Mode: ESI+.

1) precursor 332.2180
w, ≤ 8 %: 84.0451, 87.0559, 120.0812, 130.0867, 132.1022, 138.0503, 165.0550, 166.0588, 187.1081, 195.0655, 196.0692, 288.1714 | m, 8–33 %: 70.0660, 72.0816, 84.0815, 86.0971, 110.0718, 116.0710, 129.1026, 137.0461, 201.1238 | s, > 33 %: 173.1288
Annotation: Ion C15H30N3O5+, likely [M+H]+ of C15H29N3O5; structure open. Confidence 0.92. RT = 9.2 min.
Assigned peaks: 70.0660 C4H8N+; 72.0816 C4H10N+; 84.0815 C5H10N+; 86.0971 C5H12N+; 87.0559 C3H7N2O+; 110.0718 C5H8N3+; 116.0710 C5H10NO2+; 120.0812 C8H10N+; 129.1026 C6H13N2O+; 130.0867 C6H12NO2+; 132.1022 C6H14NO2+; 165.0550 C9H9O3+; 173.1288 C8H17N2O2+; 187.1081 C8H15N2O3+; 201.1238 C9H17N2O3+
Possible structures for C15H29N3O5 [M+H]+ (probability): Ser-Leu-Leu, CC(C)CC(NC(=O)C(CC(C)C)NC(=O)C(N)CO)C(=O)O 0.08; Ser-Leu-Ile, CCC(C)C(NC(=O)C(CC(C)C)NC(=O)C(N)CO)C(=O)O 0.05; Ser-Ile-Ile, CCC(C)C(NC(=O)C(NC(=O)C(N)CO)C(C)CC)C(=O)O 0.05; Ser-Ile-Leu, CCC(C)C(NC(=O)C(N)CO)C(=O)NC(CC(C)C)C(=O)O 0.04; none of these 0.78

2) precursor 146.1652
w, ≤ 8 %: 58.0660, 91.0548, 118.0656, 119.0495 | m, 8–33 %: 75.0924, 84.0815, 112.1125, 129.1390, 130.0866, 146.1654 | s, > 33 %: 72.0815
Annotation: spermidine, C7H19N3, [M+H]+, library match (level 2). SMILES NCCCCNCCCN. RT = 9.2 min.
Assigned peaks: 58.0660 C3H8N+ (loss of C4H12N2); 72.0815 C4H10N+ (piece *CCCCN); 75.0924 C3H11N2+ (loss of C4H9N); 129.1390 C7H17N2+ (loss of NH3); 146.1654 C7H20N3+ (precursor)

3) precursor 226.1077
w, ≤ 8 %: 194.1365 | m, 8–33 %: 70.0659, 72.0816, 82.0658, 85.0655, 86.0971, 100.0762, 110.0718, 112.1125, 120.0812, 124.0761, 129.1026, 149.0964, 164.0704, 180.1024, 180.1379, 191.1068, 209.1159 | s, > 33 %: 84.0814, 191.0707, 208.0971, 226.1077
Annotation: The ion is C11H16NO4+. Confidence 0.98. RT = 9.1 min.
Assigned peaks: 70.0659 C4H8N+; 72.0816 C4H10N+; 82.0658 C5H8N+; 84.0814 C5H10N+; 85.0655 C5H9O+; 86.0971 C5H12N+; 100.0762 C5H10NO+; 112.1125 C7H14N+; 120.0812 C8H10N+; 124.0761 C7H10NO+; 149.0964 C10H13O+ (loss of CH3NO3); 164.0704 C9H10NO2+ (loss of C2H6O2); 180.1024 C10H14NO2+ (loss of CH2O2); 191.0707 C11H11O3+ (loss of H2O + NH3); 208.0971 C11H14NO3+ (loss of H2O); 226.1077 C11H16NO4+ (precursor)

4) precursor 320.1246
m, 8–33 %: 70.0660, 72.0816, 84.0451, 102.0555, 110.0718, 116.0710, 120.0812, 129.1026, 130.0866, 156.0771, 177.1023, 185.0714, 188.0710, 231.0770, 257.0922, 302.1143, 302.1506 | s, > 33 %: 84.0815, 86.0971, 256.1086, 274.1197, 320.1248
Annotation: Ion C15H18N3O5+, likely [M+H]+ of C15H17N3O5; structure open. Confidence 0.81. RT = 9.2 min.
Assigned peaks: 70.0660 C4H8N+; 72.0816 C4H10N+; 84.0451 C4H6NO+; 84.0815 C5H10N+; 86.0971 C5H12N+; 102.0555 C4H8NO2+; 110.0718 C5H8N3+; 116.0710 C5H10NO2+; 120.0812 C8H10N+; 129.1026 C6H13N2O+; 130.0866 C6H12NO2+; 156.0771 C6H10N3O2+; 177.1023 C10H13N2O+; 185.0714 C11H9N2O+; 188.0710 C11H10NO2+; 231.0770 C12H11N2O3+ (loss of C3H7NO2); 256.1086 C14H14N3O2+ (loss of CH2O2 + H2O); 257.0922 C14H13N2O3+ (loss of CH5NO2); 274.1197 C14H16N3O3+ (loss of CH2O2); 302.1143 C15H16N3O4+ (loss of H2O); 320.1248 C15H18N3O5+ (precursor)

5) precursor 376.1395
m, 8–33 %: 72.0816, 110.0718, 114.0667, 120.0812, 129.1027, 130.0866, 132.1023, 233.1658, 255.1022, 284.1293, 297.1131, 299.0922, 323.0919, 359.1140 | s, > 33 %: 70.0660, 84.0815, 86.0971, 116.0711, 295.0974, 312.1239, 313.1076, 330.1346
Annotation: The ion is C19H22NO7+. Confidence 0.98. RT = 9.2 min.
Assigned peaks: 70.0660 C4H8N+; 72.0816 C4H10N+; 84.0815 C5H10N+; 86.0971 C5H12N+; 116.0711 C5H10NO2+; 120.0812 C8H10N+; 130.0866 C6H12NO2+; 132.1023 C6H14NO2+; 255.1022 C16H15O3+; 284.1293 C17H18NO3+ (loss of C2H4O4); 295.0974 C18H15O4+ (loss of CH7NO3); 297.1131 C18H17O4+ (loss of CH5NO3); 299.0922 C17H15O5+ (loss of C2H7NO2); 312.1239 C18H18NO4+ (loss of CH2O2 + H2O); 313.1076 C18H17O5+ (loss of CH5NO2); 323.0919 C19H15O5+ (loss of 2 H2O + NH3); 330.1346 C18H20NO5+ (loss of CH2O2); 359.1140 C19H19O7+ (loss of NH3)

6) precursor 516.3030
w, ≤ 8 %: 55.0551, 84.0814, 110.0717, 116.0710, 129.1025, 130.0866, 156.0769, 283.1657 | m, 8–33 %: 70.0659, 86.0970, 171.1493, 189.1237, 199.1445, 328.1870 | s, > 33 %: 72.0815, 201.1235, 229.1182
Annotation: Ion C23H42N5O8+, likely [M+H]+ of C23H41N5O8; structure open. Likely class: Carboxylic acids and derivatives. Confidence 0.99. RT = 9.2 min.
Assigned peaks: 70.0659 C4H8N+; 72.0815 C4H10N+; 84.0814 C5H10N+; 86.0970 C5H12N+; 110.0717 C5H8N3+; 116.0710 C5H10NO2+; 171.1493 C9H19N2O+; 189.1237 C8H17N2O3+; 199.1445 C10H19N2O2+; 201.1235 C9H17N2O3+; 229.1182 C10H17N2O4+; 328.1870 C15H26N3O5+

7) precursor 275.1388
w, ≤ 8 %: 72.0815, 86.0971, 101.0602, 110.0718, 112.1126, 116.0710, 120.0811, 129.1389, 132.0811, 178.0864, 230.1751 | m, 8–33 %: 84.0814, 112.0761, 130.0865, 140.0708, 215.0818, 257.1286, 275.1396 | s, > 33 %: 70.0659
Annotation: Ion C15H19N2O3+, likely [M+H]+ of C15H18N2O3; structure open. Confidence 0.76. RT = 9.3 min.
Assigned peaks: 70.0659 C4H8N+; 72.0815 C4H10N+; 84.0814 C5H10N+; 86.0971 C5H12N+; 112.0761 C6H10NO+; 130.0865 C6H12NO2+; 140.0708 C7H10NO2+; 215.0818 C12H11N2O2+ (loss of C3H8O); 257.1286 C15H17N2O2+ (loss of H2O); 275.1396 C15H19N2O3+ (precursor)

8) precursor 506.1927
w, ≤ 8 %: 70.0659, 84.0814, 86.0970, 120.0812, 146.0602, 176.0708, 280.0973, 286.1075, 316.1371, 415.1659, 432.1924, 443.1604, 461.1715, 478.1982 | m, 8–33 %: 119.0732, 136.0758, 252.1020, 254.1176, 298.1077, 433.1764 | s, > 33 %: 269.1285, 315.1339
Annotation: Ion C27H28N3O7+, likely [M+H]+ of C27H27N3O7; structure open. Confidence 0.93. RT = 9.2 min.
Assigned peaks: 70.0659 C4H8N+; 84.0814 C5H10N+; 86.0970 C5H12N+; 119.0732 C8H9N+•; 136.0758 C8H10NO+; 146.0602 C9H8NO+; 252.1020 C16H14NO2+; 254.1176 C16H16NO2+; 269.1285 C16H17N2O2+; 298.1077 C17H16NO4+; 315.1339 C17H19N2O4+; 432.1924 C25H26N3O4+ (loss of C2H2O3); 433.1764 C25H25N2O5+ (loss of C2H3NO2); 461.1715 C26H25N2O6+ (loss of CH3NO); 478.1982 C26H28N3O6+ (loss of CO)

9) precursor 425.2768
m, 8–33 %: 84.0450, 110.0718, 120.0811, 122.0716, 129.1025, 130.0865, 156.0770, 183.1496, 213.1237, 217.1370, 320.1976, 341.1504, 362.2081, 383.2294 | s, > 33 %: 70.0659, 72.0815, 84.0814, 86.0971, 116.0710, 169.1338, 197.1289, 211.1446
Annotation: Ion C21H37N4O5+, likely [M+H]+ of C21H36N4O5; structure open. Confidence 0.98. RT = 9.1 min.
Assigned peaks: 70.0659 C4H8N+; 72.0815 C4H10N+; 84.0450 C4H6NO+; 84.0814 C5H10N+; 86.0971 C5H12N+; 110.0718 C5H8N3+; 116.0710 C5H10NO2+; 120.0811 C8H10N+; 122.0716 C6H8N3+; 129.1025 C6H13N2O+; 130.0865 C6H12NO2+; 156.0770 C6H10N3O2+; 169.1338 C9H17N2O+; 183.1496 C10H19N2O+; 197.1289 C10H17N2O2+; 211.1446 C11H19N2O2+; 213.1237 C10H17N2O3+; 320.1976 C17H26N3O3+; 362.2081 C19H28N3O4+ (loss of C2H9NO); 383.2294 C18H31N4O5+ (loss of C3H6)

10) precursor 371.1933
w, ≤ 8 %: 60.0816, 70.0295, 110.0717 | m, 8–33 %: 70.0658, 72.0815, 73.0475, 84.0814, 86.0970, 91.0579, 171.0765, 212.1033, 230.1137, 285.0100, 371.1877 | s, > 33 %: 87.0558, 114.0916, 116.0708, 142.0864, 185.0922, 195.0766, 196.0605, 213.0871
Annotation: Ion C16H27N4O6+, likely [M+H]+ of C16H26N4O6; structure open. Confidence 0.98. RT = 9.2 min.
Assigned peaks: 60.0816 C3H10N+; 70.0295 C3H4NO+; 70.0658 C4H8N+; 72.0815 C4H10N+; 84.0814 C5H10N+; 86.0970 C5H12N+; 87.0558 C3H7N2O+; 110.0717 C5H8N3+; 114.0916 C6H12NO+; 116.0708 C5H10NO2+; 142.0864 C7H12NO2+; 171.0765 C7H11N2O3+; 185.0922 C8H13N2O3+; 195.0766 C9H11N2O3+; 196.0605 C9H10NO4+; 212.1033 C9H14N3O3+; 213.0871 C9H13N2O4+; 230.1137 C9H16N3O4+
Possible structures for C16H26N4O6 [M+H]+ (probability): CC(=O)NC(C(=O)NC(CC(N)=O)C(=O)N1CCCC1C(=O)O)C(C)C (in silico) 0.10; none of these 0.90

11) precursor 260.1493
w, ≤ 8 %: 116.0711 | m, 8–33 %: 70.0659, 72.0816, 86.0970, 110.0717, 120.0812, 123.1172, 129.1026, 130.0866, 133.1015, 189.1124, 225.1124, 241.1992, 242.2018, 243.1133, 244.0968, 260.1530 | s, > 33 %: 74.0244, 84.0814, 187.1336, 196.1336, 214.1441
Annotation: Ion C12H22NO5+, likely [M+H]+ of C12H21NO5; structure open. Confidence 0.92. RT = 9.2 min.
Assigned peaks: 70.0659 C4H8N+; 72.0816 C4H10N+; 74.0244 C2H4NO2+; 84.0814 C5H10N+; 86.0970 C5H12N+; 116.0711 C5H10NO2+; 120.0812 C8H10N+; 123.1172 C9H15+; 130.0866 C6H12NO2+; 133.1015 C10H13+; 187.1336 C10H19O3+ (loss of C2H3NO2); 189.1124 C9H17O4+ (loss of C3H5NO); 196.1336 C11H18NO2+ (loss of CH2O2 + H2O); 214.1441 C11H20NO3+ (loss of CH2O2); 225.1124 C12H17O4+ (loss of H2O + NH3); 260.1530 C12H22NO5+ (precursor)

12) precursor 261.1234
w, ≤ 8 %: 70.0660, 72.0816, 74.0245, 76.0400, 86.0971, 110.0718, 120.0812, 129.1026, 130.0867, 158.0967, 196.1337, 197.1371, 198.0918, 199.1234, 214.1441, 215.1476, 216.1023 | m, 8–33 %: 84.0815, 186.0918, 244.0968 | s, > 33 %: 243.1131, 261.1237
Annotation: Ion C14H17N2O3+, likely [M+H]+ of C14H16N2O3; structure open. Confidence 0.82. RT = 9.2 min.
Assigned peaks: 70.0660 C4H8N+; 72.0816 C4H10N+; 74.0245 C2H4NO2+; 76.0400 C2H6NO2+; 84.0815 C5H10N+; 86.0971 C5H12N+; 120.0812 C8H10N+; 129.1026 C6H13N2O+; 130.0867 C6H12NO2+; 158.0967 C11H12N+; 186.0918 C12H12NO+ (loss of C2H5NO2); 198.0918 C13H12NO+ (loss of CH5NO2); 199.1234 C13H15N2+ (loss of CH2O3); 216.1023 C13H14NO2+ (loss of CH3NO); 243.1131 C14H15N2O2+ (loss of H2O); 244.0968 C14H14NO3+ (loss of NH3); 261.1237 C14H17N2O3+ (precursor)

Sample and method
Source: Mus musculus
Acquired on: Q-Exactive
Study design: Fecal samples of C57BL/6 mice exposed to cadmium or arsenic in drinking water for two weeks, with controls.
Time: 2 weeks exposure
Method: nanoLC Q-Exactive positive DDA
Medium: drinking water
Material: feces
Strain: C57BL/6
Study: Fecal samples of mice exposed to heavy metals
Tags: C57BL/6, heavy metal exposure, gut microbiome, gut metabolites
